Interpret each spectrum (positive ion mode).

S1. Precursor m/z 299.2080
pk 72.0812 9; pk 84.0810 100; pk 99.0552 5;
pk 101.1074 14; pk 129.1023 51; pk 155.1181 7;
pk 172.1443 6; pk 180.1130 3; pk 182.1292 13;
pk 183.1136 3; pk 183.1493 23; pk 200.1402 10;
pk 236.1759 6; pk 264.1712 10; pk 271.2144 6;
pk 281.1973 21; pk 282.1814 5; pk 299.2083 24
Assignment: Fragment formulas: 129.1023 C6H13N2O+, 84.0810 C5H10N+. The ion is C14H27N4O3+. Estimated probability 0.98. Eluted at 126 s.
Structure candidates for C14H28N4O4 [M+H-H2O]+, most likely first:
  Lys-Ala-Val, CC(NC(=O)C(N)CCCCN)C(=O)NC(C(=O)O)C(C)C 0.10
  none of these 0.90

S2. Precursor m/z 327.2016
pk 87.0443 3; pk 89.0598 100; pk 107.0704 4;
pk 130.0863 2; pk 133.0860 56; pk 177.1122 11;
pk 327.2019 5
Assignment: Assigned ions: 177.1122 C8H17O4+, 133.0860 C6H13O3+, 107.0704 C4H11O3+, 89.0598 C4H9O2+. The ion is C14H31O8+. Class: Organooxygen compounds. Estimated probability 1.00. Eluted at 133 s.

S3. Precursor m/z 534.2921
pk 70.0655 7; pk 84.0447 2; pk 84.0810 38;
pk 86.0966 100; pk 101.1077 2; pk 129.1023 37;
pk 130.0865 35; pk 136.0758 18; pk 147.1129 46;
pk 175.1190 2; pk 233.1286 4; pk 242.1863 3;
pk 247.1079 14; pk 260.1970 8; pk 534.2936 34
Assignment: Fragments: 147.1129 C6H15N2O2+, 86.0966 C5H12N+. The ion is C26H40N5O7+. Estimated probability 0.99. Eluted at 146 s.

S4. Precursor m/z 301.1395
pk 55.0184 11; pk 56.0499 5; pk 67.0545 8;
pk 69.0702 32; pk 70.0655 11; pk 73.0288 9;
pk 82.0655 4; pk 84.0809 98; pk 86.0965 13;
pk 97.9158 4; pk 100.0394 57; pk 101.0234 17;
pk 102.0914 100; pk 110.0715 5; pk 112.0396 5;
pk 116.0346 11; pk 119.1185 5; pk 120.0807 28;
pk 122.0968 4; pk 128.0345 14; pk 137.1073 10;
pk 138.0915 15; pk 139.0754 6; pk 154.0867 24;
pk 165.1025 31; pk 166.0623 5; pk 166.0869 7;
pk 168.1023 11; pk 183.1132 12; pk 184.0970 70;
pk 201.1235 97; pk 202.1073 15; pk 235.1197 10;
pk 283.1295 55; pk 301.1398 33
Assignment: Fragment formulas: 201.1235 C9H17N2O3+, 184.0970 C9H14NO3+, 102.0914 C5H12NO+, 84.0809 C5H10N+. The ion is C13H21N2O6+. Estimated probability 0.99. Eluted at 154 s.

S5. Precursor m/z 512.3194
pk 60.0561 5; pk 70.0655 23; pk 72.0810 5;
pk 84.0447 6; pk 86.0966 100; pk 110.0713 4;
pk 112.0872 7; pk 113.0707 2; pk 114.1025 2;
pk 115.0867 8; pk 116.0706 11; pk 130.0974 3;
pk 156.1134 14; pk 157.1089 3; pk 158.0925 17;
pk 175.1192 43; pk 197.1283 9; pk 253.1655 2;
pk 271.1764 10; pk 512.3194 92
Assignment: Assigned ions: 175.1192 C6H15N4O2+, 86.0966 C5H12N+, 70.0655 C4H8N+. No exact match. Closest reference: Pyroglutamylisoleucylarginine, CCC(C)C(NC(=O)C1CCC(=O)N1)C(=O)NC(CCCN=C(N)N)C(=O)O ([M+H]+ 399.2350), shifted by +113.0841 (+C6H11NO). Likely C23H41N7O6, observed as [M+H]+. Reads as a leucine or isoleucine residue added. The formula is firmer than the structure. Eluted at 169 s.

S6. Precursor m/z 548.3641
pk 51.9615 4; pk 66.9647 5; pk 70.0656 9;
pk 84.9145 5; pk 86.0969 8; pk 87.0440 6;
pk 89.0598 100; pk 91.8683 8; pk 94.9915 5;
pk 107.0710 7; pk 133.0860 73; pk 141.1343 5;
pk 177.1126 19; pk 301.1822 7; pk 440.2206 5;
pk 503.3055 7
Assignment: Main product ions: 177.1126 C8H17O4+, 133.0860 C6H13O3+, 89.0598 C4H9O2+. Likely formula C24H50O12 ([M+NH4]+, ion C24H54NO12+). Estimated probability 0.92. Eluted at 173 s.
Structure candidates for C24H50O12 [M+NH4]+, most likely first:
  CCOCCOCCOCCOCCOCCOCCOCCOCCOCCOCCOCCO (in silico) 0.13
  none of these 0.87

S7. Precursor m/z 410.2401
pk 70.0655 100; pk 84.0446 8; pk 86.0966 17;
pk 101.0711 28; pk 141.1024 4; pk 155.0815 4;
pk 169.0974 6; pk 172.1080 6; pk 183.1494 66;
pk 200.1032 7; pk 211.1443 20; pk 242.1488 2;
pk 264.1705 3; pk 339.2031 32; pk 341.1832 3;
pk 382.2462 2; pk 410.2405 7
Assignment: Fragments: 339.2031 C16H27N4O4+, 211.1443 C11H19N2O2+, 183.1494 C10H19N2O+, 101.0711 C4H9N2O+, 86.0966 C5H12N+, 70.0655 C4H8N+. Likely formula C19H31N5O5 ([M+H]+, ion C19H32N5O5+). Estimated probability 0.95. Eluted at 176 s.
Structure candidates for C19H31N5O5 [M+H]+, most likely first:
  CC(C)CC1NC(=O)C2CCCN2C(=O)C(C)NC(=O)C(CCC(N)=O)NC1=O (in silico) 0.14
  none of these 0.86

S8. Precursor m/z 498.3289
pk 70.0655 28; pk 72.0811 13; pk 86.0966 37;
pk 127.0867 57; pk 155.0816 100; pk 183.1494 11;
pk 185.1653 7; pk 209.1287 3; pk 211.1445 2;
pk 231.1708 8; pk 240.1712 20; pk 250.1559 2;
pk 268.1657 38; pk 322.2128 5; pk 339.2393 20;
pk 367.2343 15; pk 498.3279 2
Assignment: Assigned ions: 155.0816 C7H11N2O2+, 127.0867 C6H11N2O+. Likely formula C24H43N5O6 ([M+H]+, ion C24H44N5O6+). Class: Polypeptides. Estimated probability 0.99. Eluted at 193 s.

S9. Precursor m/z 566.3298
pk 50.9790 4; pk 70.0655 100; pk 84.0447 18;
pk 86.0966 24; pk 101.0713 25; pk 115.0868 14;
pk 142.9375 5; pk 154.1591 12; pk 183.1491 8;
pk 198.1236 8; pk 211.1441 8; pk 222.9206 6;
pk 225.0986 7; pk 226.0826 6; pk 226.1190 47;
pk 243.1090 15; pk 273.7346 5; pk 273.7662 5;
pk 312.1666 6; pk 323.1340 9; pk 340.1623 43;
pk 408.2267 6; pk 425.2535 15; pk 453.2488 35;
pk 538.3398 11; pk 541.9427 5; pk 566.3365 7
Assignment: Main product ions: 340.1623 C14H22N5O5+, 226.1190 C10H16N3O3+, 70.0655 C4H8N+. Likely formula C26H43N7O7 ([M+H]+, ion C26H44N7O7+). Class: Carboxylic acids and derivatives. Estimated probability 0.98. Eluted at 195 s.

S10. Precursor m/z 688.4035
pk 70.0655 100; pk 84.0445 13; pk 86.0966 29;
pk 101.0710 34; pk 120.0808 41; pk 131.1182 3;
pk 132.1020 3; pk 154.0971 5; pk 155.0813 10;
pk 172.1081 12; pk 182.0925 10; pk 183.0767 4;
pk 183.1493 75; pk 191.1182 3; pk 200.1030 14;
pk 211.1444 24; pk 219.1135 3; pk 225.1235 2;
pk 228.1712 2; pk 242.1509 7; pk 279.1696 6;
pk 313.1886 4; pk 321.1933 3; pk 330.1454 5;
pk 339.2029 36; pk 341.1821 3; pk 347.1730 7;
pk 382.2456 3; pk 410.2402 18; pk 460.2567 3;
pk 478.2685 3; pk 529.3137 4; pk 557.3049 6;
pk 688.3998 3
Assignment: Main product ions: 183.1493 C10H19N2O+, 120.0808 C8H10N+, 70.0655 C4H8N+. Likely formula C34H53N7O8 ([M+H]+, ion C34H54N7O8+). Class: Polypeptides. Estimated probability 1.00. Eluted at 212 s.

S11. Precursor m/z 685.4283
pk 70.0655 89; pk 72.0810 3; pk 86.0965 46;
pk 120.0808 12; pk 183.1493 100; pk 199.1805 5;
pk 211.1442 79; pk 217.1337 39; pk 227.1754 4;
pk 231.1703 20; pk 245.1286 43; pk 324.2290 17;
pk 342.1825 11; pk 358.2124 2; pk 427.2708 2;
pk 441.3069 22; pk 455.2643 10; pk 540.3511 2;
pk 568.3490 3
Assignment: Peaks explained: 211.1442 C11H19N2O2+, 183.1493 C10H19N2O+, 70.0655 C4H8N+. Likely formula C36H56N6O7 ([M+H]+, ion C36H57N6O7+). Class: Polypeptides. Estimated probability 0.96. Eluted at 237 s.
Structure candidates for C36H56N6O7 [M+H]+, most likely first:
  CCC(C)C(NC(=O)C(NC(=O)C1CCCN1C(=O)C(Cc1ccccc1)NC(=O)C1CCCN1)C(C)CC)C(=O)NC(C(=O)O)C(C)C 0.30
  none of these 0.70

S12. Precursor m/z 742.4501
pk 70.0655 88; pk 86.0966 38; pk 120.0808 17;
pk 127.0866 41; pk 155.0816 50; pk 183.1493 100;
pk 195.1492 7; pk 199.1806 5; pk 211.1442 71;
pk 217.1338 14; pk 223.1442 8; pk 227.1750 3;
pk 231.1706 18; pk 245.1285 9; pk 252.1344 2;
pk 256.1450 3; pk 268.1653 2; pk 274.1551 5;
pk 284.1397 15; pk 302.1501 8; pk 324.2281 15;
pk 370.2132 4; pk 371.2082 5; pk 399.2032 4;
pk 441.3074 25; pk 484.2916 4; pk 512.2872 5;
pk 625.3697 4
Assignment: Peaks explained: 211.1442 C11H19N2O2+, 183.1493 C10H19N2O+, 155.0816 C7H11N2O2+, 127.0866 C6H11N2O+, 86.0966 C5H12N+, 70.0655 C4H8N+. Likely formula C38H59N7O8 ([M+H]+, ion C38H60N7O8+). Class: Polypeptides. Estimated probability 0.99. Eluted at 238 s.
Structure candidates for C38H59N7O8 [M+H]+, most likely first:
  CCC(C)C(NC(=O)C(NC(=O)C1CCCN1C(=O)C(Cc1ccccc1)NC(=O)C1CCCN1C(=O)CN)C(C)CC)C(=O)NC(C(=O)O)C(C)C 0.48
  CCC(C)C(NC(=O)C1CCCN1C(=O)C(Cc1ccccc1)NC(=O)C1CCCN1C(=O)CN)C(=O)NC(CC(C)C)C(=O)NC(C(=O)O)C(C)C 0.12
  none of these 0.40

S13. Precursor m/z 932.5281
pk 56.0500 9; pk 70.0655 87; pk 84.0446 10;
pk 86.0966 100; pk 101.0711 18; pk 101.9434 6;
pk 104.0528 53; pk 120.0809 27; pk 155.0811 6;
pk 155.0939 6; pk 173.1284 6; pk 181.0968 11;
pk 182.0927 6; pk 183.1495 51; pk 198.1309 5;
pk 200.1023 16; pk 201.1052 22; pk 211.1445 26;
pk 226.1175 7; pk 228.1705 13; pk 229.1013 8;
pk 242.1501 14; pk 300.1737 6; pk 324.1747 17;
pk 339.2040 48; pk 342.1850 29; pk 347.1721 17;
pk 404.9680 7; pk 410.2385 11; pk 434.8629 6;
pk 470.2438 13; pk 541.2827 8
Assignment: Fragment formulas: 183.1495 C10H19N2O+, 120.0809 C8H10N+, 104.0528 C4H10NS+, 101.0711 C4H9N2O+, 86.0966 C5H12N+, 70.0655 C4H8N+. Likely formula C45H73N9O10S ([M+H]+, ion C45H74N9O10S+). Class: Polypeptides. Estimated probability 0.91. Eluted at 254 s.

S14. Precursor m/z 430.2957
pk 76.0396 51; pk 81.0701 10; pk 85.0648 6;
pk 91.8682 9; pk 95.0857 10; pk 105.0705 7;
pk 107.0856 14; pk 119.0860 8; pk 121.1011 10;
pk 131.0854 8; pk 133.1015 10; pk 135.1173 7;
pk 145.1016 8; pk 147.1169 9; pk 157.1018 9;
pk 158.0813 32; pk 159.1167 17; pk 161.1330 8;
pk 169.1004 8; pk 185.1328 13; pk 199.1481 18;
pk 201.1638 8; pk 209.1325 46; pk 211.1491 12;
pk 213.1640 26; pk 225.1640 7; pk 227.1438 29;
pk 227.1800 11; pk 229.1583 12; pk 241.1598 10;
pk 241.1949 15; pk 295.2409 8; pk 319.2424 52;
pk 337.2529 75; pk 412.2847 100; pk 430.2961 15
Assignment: Assigned ions: 412.2847 C26H38NO3+, 337.2529 C24H33O+. glycocholic acid, C26H43NO6, [M+H-2H2O]+, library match (level 2). SMILES CC(CCC(=O)NCC(=O)O)C1CCC2C3C(O)CC4CC(O)CCC4(C)C3CC(O)C12C Regioisomers cannot be ruled out by MS2. Class: Lipids and lipid-like molecules > Steroids and steroid derivatives. Eluted at 271 s.

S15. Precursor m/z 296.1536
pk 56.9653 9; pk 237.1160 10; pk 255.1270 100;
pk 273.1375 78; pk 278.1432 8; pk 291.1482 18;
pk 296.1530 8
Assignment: No annotation. Eluted at 291 s.

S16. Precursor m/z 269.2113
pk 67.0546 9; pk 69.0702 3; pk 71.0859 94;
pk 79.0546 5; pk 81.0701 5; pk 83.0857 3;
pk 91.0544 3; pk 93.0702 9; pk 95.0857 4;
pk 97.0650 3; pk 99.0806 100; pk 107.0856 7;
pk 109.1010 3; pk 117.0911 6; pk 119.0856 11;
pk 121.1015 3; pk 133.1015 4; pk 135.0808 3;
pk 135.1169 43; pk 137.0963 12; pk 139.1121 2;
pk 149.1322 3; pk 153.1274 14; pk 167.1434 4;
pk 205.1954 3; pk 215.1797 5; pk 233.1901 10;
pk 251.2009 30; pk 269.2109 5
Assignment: Fragments: 251.2009 C16H27O2+, 153.1274 C10H17O+, 137.0963 C9H13O+, 135.1169 C10H15+, 99.0806 C6H11O+, 71.0859 C5H11+. Level 3: related to FA 18:2;O, with -C2H4 (-28.0313 Da). Formula C16H28O3, [M+H]+. Probably C2H4 fewer (chain two carbons shorter); the site is not known. The formula is firmer than the structure. Eluted at 300 s.

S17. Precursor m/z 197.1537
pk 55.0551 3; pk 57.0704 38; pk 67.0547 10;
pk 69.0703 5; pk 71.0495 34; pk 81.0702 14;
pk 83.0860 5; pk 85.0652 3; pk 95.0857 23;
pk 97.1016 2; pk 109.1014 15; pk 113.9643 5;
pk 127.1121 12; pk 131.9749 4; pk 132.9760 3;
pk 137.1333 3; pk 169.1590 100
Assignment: Fragment formulas: 169.1590 C11H21O+, 95.0857 C7H11+, 71.0495 C4H7O+, 57.0704 C4H9+. The ion is C12H21O2+. Estimated probability 1.00. Eluted at 315 s.

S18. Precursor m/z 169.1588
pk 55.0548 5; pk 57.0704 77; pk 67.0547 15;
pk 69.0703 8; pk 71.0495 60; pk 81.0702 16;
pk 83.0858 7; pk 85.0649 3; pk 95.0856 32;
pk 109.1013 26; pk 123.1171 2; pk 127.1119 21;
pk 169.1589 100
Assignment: Peaks explained: 71.0495 C4H7O+, 57.0704 C4H9+. The ion is C11H21O+. May be an in-source fragment. Estimated probability 1.00. Eluted at 316 s.

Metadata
Study organism: Bacteria
MS platform: Q Exactive
Strain: JB232
Dataset: Cheese culture extracts 20190516
Tags: cheese, bacteria, siderophore
